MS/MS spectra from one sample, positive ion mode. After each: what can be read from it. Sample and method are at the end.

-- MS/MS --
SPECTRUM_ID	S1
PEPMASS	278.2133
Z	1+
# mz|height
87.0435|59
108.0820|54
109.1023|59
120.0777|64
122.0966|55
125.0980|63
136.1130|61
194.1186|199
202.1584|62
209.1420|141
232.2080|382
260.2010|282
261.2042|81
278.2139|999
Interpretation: Assigned ions: 232.2080 C16H26N+, 194.1186 C11H16NO2+, 136.1130 C9H14N+, 122.0966 C8H12N+, 109.1023 C8H13+, 108.0820 C7H10N+. The ion is C17H28NO2+. Confidence 0.94. RT = 203 s

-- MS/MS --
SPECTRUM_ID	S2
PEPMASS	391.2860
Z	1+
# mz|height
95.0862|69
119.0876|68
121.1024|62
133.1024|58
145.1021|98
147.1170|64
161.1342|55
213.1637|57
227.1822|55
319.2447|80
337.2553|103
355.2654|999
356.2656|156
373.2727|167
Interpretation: Fragment formulas: 355.2654 C24H35O2+, 337.2553 C24H33O+. The ion is C24H39O4+. Class: Steroids and steroid derivatives. Confidence 1.00. RT = 205 s

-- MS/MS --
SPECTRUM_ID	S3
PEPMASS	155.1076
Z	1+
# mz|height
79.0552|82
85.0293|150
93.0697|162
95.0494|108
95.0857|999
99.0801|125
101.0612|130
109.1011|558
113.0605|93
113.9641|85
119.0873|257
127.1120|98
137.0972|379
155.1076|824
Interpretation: Fragment formulas: 109.1011 C8H13+, 95.0857 C7H11+. The ion is C9H15O2+. Confidence 1.00. RT = 201 s

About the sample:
Organism: Homo sapiens
MS platform: maXis
Sample metadata: extract: ethanol extraction; recent antibiotic use: <1 month; material: stool
Project: CMI - UVA Fecal Metabolomics 10.11.2018
Tags: CMI, GNPS, Fecal, Metabolomics
Accession: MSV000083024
